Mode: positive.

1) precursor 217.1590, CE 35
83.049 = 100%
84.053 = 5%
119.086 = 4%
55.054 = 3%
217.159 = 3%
Composition C15H21O+; not identified further. (p = 1.00). Observed at 7.0 min.
Peaks:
- 83.049 C5H7O+
- 217.159 precursor

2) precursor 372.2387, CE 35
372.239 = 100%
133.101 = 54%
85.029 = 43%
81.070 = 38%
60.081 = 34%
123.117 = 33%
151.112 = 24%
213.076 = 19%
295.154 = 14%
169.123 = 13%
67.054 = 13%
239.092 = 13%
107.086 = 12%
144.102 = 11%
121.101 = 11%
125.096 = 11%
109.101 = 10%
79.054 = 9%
Fragments are those of a acylcarnitine. Mass fits CAR 12:2;O2, C19H33NO6, as [M+H]+. Only the carbons, unsaturation and extra oxygens of the chain are known. Observed at 6.6 min.
Peaks:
- 60.081 C3H10N+
- 67.054 C5H7+
- 79.054 C6H7+
- 81.070 C6H9+
- 85.029 C4H5O2+
- 107.086 C8H11+
- 109.101 C8H13+
- 121.101 C9H13+
- 123.117 C9H15+
- 125.096 C8H13O+
- 133.101 C10H13+
- 144.102 C7H14NO2+
- 151.112 C10H15O+
- 169.123 C10H17O2+
- 213.076 C10H13O5+
- 295.154 C16H23O5+
- 372.239 precursor

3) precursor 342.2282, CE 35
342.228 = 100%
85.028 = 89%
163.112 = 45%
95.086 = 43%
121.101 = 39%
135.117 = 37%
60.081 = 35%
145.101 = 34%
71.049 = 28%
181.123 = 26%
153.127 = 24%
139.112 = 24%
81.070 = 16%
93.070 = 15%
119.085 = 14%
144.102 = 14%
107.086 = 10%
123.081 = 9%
Lipid: CAR 11:2;O (C18H31NO5, [M+H]+). The places of the oxygens and of any double bond are not determined. Observed at 6.6 min.
Peaks:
- 60.081 C3H10N+
- 71.049 C4H7O+
- 81.070 C6H9+
- 85.028 C4H5O2+
- 93.070 C7H9+
- 95.086 C7H11+
- 107.086 C8H11+
- 119.085 C9H11+
- 121.101 C9H13+
- 123.081 C8H11O+
- 135.117 C10H15+
- 139.112 C9H15O+
- 144.102 C7H14NO2+
- 145.101 C11H13+
- 153.127 C10H17O+
- 163.112 C11H15O+
- 181.123 C11H17O2+
- 342.228 precursor

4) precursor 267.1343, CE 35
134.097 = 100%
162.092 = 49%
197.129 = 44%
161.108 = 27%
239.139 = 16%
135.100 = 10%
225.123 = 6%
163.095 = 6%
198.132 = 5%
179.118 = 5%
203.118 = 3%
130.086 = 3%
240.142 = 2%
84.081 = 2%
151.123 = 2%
Ion C13H19N2O4+, likely [M+H]+ of C13H18N2O4; structure open. (p = 0.91). Observed at 6.6 min.
Peaks:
- 134.097 C9H12N+
- 161.108 C10H13N2+
- 162.092 C10H12NO+
- 179.118 C10H15N2O+
- 197.129 C10H17N2O2+
- 225.123 C11H17N2O3+
- 239.139 C12H19N2O3+
Chance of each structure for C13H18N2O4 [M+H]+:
- CC(=O)NC(CCCCn1cccc1C=O)C(=O)O (in silico): 0.19
- none of these: 0.81

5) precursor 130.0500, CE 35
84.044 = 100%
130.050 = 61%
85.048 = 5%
Composition C5H8NO3+; not identified further. May be an in-source fragment. (p = 1.00). Observed at 6.8 min.
Peaks:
- 84.044 C4H6NO+
- 130.050 precursor

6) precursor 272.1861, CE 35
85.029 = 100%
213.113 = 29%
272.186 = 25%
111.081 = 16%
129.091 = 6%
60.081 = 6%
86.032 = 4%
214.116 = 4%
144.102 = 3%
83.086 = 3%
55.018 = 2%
acylcarnitine; CAR 7:1; C14H25NO4; [M+H]+. Double-bond position and branching are not determined. Observed at 6.5 min.
Peaks:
- 60.081 C3H10N+
- 85.029 C4H5O2+
- 111.081 C7H11O+
- 129.091 C7H13O2+
- 213.113 C11H17O4+
- 272.186 precursor

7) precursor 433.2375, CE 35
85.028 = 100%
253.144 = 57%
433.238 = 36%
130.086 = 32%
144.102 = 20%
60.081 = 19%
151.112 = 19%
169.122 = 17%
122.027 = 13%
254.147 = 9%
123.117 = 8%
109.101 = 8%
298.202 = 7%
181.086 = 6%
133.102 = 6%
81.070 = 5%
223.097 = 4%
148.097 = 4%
Ion C20H37N2O6S+, likely [M+H]+ of C20H36N2O6S; structure open. (p = 0.93). Observed at 6.5 min.
Peaks:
- 60.081 C3H10N+
- 81.070 C6H9+
- 85.028 C4H5O2+
- 109.101 C8H13+
- 122.027 C3H8NO2S+
- 123.117 C9H15+
- 130.086 C6H12NO2+
- 133.102 C10H13+
- 144.102 C7H14NO2+
- 151.112 C10H15O+
- 169.122 C10H17O2+
- 181.086 C10H13O3+
- 253.144 C14H21O4+
- 298.202 C16H28NO4+
- 433.238 precursor
Chance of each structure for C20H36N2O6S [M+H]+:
- CCCCCC=CC(CC(=O)OC(CC(=O)[O-])C[N+](C)(C)C)SCC(N)C(=O)O (in silico): 0.14
- CCCCCC=CC(CC(=O)OC(CCC(=O)[O-])[N+](C)(C)C)SCC(N)C(=O)O (in silico): 0.03
- none of these: 0.83

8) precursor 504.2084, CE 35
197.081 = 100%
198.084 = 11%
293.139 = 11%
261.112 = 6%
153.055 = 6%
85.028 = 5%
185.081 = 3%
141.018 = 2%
Ion C22H34NO12+, likely [M+NH4]+ of C22H30O12; structure open. (p = 0.99). Observed at 6.7 min.
Peaks:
- 85.028 C4H5O2+
- 153.055 C8H9O3+
- 197.081 C10H13O4+
- 261.112 C15H17O4+
- 293.139 C16H21O5+

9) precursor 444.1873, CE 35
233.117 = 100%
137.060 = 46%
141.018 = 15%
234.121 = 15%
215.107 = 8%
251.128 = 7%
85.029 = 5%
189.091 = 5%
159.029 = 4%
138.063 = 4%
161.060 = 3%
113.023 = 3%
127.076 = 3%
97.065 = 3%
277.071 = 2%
Ion C20H30NO10+, likely [M+NH4]+ of C20H26O10; structure open. Class: Organooxygen compounds. (p = 0.95). Observed at 6.7 min.
Peaks:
- 85.029 C4H5O2+
- 137.060 C8H9O2+
- 141.018 C6H5O4+
- 159.029 C6H7O5+
- 189.091 C12H13O2+
- 215.107 C14H15O2+
- 233.117 C14H17O3+
- 251.128 C14H19O4+
Chance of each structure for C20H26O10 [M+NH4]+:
- delta-CEHC glucuronide, Cc1cc(OC2OC(C(=O)O)C(O)C(O)C2O)cc2c1OC(C)(CCC(=O)O)CC2: 0.13
- none of these: 0.87

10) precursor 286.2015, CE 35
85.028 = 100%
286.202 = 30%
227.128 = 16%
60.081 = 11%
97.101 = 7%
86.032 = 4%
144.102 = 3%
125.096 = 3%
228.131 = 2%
Composition C15H28NO4+; not identified further. Class: Fatty Acyls. (p = 1.00). Observed at 6.8 min.
Peaks:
- 60.081 C3H10N+
- 85.028 C4H5O2+
- 97.101 C7H13+
- 227.128 C12H19O4+
- 286.202 precursor

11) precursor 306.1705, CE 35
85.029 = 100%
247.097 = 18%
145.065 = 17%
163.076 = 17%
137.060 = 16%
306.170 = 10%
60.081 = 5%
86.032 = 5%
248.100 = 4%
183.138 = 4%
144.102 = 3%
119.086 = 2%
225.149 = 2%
Composition C17H24NO4+; not identified further. (p = 1.00). Observed at 6.9 min.
Peaks:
- 60.081 C3H10N+
- 85.029 C4H5O2+
- 137.060 C8H9O2+
- 145.065 C10H9O+
- 163.076 C10H11O2+
- 247.097 C14H15O4+
- 306.170 precursor

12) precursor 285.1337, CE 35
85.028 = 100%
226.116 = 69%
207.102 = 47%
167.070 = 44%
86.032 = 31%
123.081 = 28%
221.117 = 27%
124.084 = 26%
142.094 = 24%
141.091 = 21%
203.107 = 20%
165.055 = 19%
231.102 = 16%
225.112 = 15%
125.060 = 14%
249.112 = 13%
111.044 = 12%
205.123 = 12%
Ion C14H21O6+, likely [M+H]+ of C14H20O6; structure open. (p = 0.92). Observed at 6.7 min.
Peaks:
- 85.028 C4H5O2+
- 111.044 C6H7O2+
- 123.081 C8H11O+
- 125.060 C7H9O2+
- 141.091 C8H13O2+
- 165.055 C9H9O3+
- 167.070 C9H11O3+
- 203.107 C13H15O2+
- 205.123 C13H17O2+
- 207.102 C12H15O3+
- 221.117 C13H17O3+
- 225.112 C12H17O4+
- 231.102 C14H15O3+
- 249.112 C14H17O4+

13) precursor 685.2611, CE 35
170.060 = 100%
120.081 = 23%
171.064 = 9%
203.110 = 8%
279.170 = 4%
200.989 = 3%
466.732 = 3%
Unassigned. Observed at 6.7 min.

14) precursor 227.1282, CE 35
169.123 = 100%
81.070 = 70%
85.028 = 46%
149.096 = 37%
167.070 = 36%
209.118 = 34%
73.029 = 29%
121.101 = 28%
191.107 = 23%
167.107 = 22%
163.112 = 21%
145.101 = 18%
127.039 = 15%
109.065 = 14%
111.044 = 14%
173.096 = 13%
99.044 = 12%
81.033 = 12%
Composition C12H19O4+; not identified further. (p = 1.00). Observed at 6.9 min.
Peaks:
- 73.029 C3H5O2+
- 81.033 C5H5O+
- 81.070 C6H9+
- 85.028 C4H5O2+
- 99.044 C5H7O2+
- 109.065 C7H9O+
- 111.044 C6H7O2+
- 121.101 C9H13+
- 127.039 C6H7O3+
- 145.101 C11H13+
- 149.096 C10H13O+
- 163.112 C11H15O+
- 167.070 C9H11O3+
- 167.107 C10H15O2+
- 169.123 C10H17O2+
- 173.096 C12H13O+
- 191.107 C12H15O2+
- 209.118 C12H17O3+

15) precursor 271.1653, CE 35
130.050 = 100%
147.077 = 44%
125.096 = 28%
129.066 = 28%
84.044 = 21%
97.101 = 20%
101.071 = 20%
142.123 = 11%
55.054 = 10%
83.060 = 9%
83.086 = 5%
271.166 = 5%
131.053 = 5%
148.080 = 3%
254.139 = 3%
Ion C13H23N2O4+, likely [M+H]+ of C13H22N2O4; structure open. Class: Carboxylic acids and derivatives. (p = 0.92). Observed at 6.8 min.
Peaks:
- 55.054 C4H7+
- 83.060 C4H7N2+
- 83.086 C6H11+
- 84.044 C4H6NO+
- 97.101 C7H13+
- 101.071 C4H9N2O+
- 125.096 C8H13O+
- 129.066 C5H9N2O2+
- 130.050 C5H8NO3+
- 142.123 C8H16NO+
- 147.077 C5H11N2O3+
- 271.166 precursor

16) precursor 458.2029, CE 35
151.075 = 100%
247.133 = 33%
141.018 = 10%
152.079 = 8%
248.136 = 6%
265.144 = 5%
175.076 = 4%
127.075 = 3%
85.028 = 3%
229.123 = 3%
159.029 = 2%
Ion C21H32NO10+, likely [M+NH4]+ of C21H28O10; structure open. (p = 1.00). Observed at 6.9 min.
Peaks:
- 141.018 C6H5O4+
- 151.075 C9H11O2+
- 247.133 C15H19O3+
- 265.144 C15H21O4+
Chance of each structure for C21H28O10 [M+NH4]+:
- gamma-CEHC glucuronide, Cc1c(OC2OC(C(=O)O)C(O)C(O)C2O)cc2c(c1C)OC(C)(CCC(=O)O)CC2: 0.45
- none of these: 0.55

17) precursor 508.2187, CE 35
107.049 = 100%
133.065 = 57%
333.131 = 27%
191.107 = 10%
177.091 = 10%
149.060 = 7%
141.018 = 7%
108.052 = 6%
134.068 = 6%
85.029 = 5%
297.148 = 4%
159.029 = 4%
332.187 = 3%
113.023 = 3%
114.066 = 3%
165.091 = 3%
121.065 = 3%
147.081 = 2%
Ion C25H34NO10+, likely [M+NH4]+ of C25H30O10; structure open. (p = 0.98). Observed at 6.7 min.
Peaks:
- 85.029 C4H5O2+
- 107.049 C7H7O+
- 133.065 C9H9O+
- 141.018 C6H5O4+
- 149.060 C9H9O2+
- 177.091 C11H13O2+
- 191.107 C12H15O2+

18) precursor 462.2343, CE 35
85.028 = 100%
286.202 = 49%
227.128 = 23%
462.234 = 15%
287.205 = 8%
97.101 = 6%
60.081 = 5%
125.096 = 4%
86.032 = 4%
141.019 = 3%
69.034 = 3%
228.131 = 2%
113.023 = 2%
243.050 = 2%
Composition C21H36NO10+; not identified further. (p = 0.99). Observed at 6.5 min.
Peaks:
- 60.081 C3H10N+
- 85.028 C4H5O2+
- 97.101 C7H13+
- 125.096 C8H13O+
- 227.128 C12H19O4+
- 286.202 C15H28NO4+
- 462.234 precursor

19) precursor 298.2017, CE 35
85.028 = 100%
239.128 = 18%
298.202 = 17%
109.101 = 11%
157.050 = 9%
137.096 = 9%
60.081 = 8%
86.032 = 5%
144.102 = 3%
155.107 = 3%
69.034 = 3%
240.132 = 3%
Fragments are those of a acylcarnitine. Mass fits CAR 9:2, C16H27NO4, as [M+H]+. Double-bond position and branching are not determined. Observed at 7.0 min.
Peaks:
- 60.081 C3H10N+
- 85.028 C4H5O2+
- 109.101 C8H13+
- 137.096 C9H13O+
- 157.050 C7H9O4+
- 239.128 C13H19O4+
- 298.202 precursor

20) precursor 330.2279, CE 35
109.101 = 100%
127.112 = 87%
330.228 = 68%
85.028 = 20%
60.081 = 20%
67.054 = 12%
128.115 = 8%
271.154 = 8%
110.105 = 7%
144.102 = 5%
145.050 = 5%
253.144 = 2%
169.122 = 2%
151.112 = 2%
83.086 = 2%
Ion C17H32NO5+, likely [M+H]+ of C17H31NO5; structure open. (p = 0.90). Observed at 6.9 min.
Peaks:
- 60.081 C3H10N+
- 67.054 C5H7+
- 85.028 C4H5O2+
- 109.101 C8H13+
- 127.112 C8H15O+
- 144.102 C7H14NO2+
- 145.050 C6H9O4+
- 271.154 C14H23O5+
- 330.228 precursor

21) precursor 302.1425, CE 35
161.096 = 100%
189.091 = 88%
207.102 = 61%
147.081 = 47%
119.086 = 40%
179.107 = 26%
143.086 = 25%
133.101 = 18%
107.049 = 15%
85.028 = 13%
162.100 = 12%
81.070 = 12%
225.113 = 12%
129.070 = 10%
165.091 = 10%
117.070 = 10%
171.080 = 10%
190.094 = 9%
Ion C14H24NO4S+, likely [M+NH4]+ of C14H20O4S; structure open. (p = 0.91). Observed at 6.5 min.
Peaks:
- 81.070 C6H9+
- 85.028 C4H5O2+
- 107.049 C7H7O+
- 117.070 C9H9+
- 119.086 C9H11+
- 129.070 C10H9+
- 133.101 C10H13+
- 143.086 C11H11+
- 147.081 C10H11O+
- 161.096 C11H13O+
- 165.091 C10H13O2+
- 171.080 C12H11O+
- 179.107 C11H15O2+
- 189.091 C12H13O2+
- 207.102 C12H15O3+
- 225.113 C12H17O4+

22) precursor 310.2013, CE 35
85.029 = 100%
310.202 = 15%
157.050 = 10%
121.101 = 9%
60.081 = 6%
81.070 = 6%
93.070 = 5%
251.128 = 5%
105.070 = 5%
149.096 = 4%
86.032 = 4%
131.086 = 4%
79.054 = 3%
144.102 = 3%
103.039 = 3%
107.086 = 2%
Level 3: CAR 10:3 | C17H27NO4 | [M+H]+. Observed at 7.0 min.
Peaks:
- 60.081 C3H10N+
- 81.070 C6H9+
- 85.029 C4H5O2+
- 93.070 C7H9+
- 105.070 C8H9+
- 121.101 C9H13+
- 149.096 C10H13O+
- 157.050 C7H9O4+
- 251.128 C14H19O4+
- 310.202 precursor

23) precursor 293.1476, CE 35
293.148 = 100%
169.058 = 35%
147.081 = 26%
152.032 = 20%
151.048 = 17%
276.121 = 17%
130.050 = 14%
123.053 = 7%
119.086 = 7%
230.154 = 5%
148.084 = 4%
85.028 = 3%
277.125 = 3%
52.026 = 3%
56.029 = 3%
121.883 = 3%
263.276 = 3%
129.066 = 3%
Composition C13H22N2NaO4+; not identified further. This ion alone may not settle the call. (p = 0.96). Observed at 6.8 min.
Peaks:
- 85.028 C4H5O2+
- 119.086 C9H11+
- 123.053 C4H8N2NaO+
- 129.066 C5H9N2O2+
- 130.050 C5H8NO3+
- 147.081 C10H11O+
- 151.048 C5H8N2NaO2+
- 152.032 C5H7NNaO3+
- 169.058 C5H10N2NaO3+
- 276.121 C13H19NNaO4+
- 293.148 precursor

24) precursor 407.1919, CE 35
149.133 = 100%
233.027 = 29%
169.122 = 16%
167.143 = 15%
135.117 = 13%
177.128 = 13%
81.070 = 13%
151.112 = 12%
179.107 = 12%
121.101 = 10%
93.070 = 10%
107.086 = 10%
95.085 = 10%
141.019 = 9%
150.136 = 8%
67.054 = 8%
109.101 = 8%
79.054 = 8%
Ion C18H31O10+, likely [M+H]+ of C18H30O10; structure open. (p = 0.79). Observed at 6.8 min.
Peaks:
- 67.054 C5H7+
- 79.054 C6H7+
- 81.070 C6H9+
- 93.070 C7H9+
- 95.085 C7H11+
- 107.086 C8H11+
- 109.101 C8H13+
- 121.101 C9H13+
- 135.117 C10H15+
- 141.019 C6H5O4+
- 149.133 C11H17+
- 151.112 C10H15O+
- 167.143 C11H19O+
- 169.122 C10H17O2+
- 177.128 C12H17O+
- 179.107 C11H15O2+

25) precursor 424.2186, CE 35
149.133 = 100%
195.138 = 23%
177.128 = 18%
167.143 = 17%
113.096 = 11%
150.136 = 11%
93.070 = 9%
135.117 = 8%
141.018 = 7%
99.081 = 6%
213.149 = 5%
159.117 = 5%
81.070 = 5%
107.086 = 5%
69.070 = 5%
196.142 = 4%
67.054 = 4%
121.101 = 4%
Ion C18H34NO10+, likely [M+NH4]+ of C18H30O10; structure open. (p = 0.98). Observed at 6.7 min.
Peaks:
- 67.054 C5H7+
- 69.070 C5H9+
- 81.070 C6H9+
- 93.070 C7H9+
- 99.081 C6H11O+
- 107.086 C8H11+
- 113.096 C7H13O+
- 121.101 C9H13+
- 135.117 C10H15+
- 141.018 C6H5O4+
- 149.133 C11H17+
- 159.117 C12H15+
- 167.143 C11H19O+
- 177.128 C12H17O+
- 195.138 C12H19O2+
- 213.149 C12H21O3+

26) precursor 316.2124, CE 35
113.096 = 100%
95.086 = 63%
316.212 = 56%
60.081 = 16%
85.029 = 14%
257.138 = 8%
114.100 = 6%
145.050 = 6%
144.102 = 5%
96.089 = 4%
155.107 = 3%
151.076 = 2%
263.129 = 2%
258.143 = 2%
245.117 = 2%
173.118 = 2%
Ion C16H30NO5+, likely [M+H]+ of C16H29NO5; structure open. (p = 0.90). Observed at 6.6 min.
Peaks:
- 60.081 C3H10N+
- 85.029 C4H5O2+
- 95.086 C7H11+
- 113.096 C7H13O+
- 144.102 C7H14NO2+
- 145.050 C6H9O4+
- 257.138 C13H21O5+
- 316.212 precursor

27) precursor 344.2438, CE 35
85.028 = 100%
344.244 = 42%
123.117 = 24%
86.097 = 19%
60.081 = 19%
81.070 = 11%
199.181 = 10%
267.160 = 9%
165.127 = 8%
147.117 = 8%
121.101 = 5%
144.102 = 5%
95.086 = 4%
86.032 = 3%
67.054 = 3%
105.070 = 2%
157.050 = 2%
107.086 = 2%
acylcarnitine; CAR 11:1;O; C18H33NO5; [M+H]+. Observed at 6.6 min.
Peaks:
- 60.081 C3H10N+
- 81.070 C6H9+
- 85.028 C4H5O2+
- 86.097 C5H12N+
- 121.101 C9H13+
- 123.117 C9H15+
- 144.102 C7H14NO2+
- 147.117 C11H15+
- 165.127 C11H17O+
- 267.160 C15H23O4+
- 344.244 precursor

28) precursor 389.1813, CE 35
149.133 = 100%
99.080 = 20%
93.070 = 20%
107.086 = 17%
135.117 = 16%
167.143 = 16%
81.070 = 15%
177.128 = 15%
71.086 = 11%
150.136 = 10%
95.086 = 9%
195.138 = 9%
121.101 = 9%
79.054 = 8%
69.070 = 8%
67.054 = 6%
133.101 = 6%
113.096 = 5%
Composition C18H29O9+; not identified further. (p = 0.99). Observed at 6.8 min.
Peaks:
- 67.054 C5H7+
- 69.070 C5H9+
- 71.086 C5H11+
- 79.054 C6H7+
- 81.070 C6H9+
- 93.070 C7H9+
- 95.086 C7H11+
- 99.080 C6H11O+
- 107.086 C8H11+
- 113.096 C7H13O+
- 121.101 C9H13+
- 133.101 C10H13+
- 135.117 C10H15+
- 149.133 C11H17+
- 167.143 C11H19O+
- 177.128 C12H17O+
- 195.138 C12H19O2+

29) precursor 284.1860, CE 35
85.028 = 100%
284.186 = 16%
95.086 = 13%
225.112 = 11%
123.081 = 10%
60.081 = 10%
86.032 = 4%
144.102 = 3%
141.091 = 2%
CAR 8:2, C15H25NO4, [M+H]+; acylcarnitine by its class-specific fragments. Observed at 6.5 min.
Peaks:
- 60.081 C3H10N+
- 85.028 C4H5O2+
- 95.086 C7H11+
- 123.081 C8H11O+
- 225.112 C12H17O4+
- 284.186 precursor

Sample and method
Instrument: Thermo Orbitrap Exploris 480
Preparation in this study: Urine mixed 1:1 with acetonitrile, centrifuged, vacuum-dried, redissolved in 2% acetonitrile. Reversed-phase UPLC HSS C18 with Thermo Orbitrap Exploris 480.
Run type: pooled QC
Sample metadata: material: Urine; chromatography: Reversed phase; ACQUITY UPLC HSS C18 (100 x 2.1mm,1.8um); sample source: Solvent Mixture
Project: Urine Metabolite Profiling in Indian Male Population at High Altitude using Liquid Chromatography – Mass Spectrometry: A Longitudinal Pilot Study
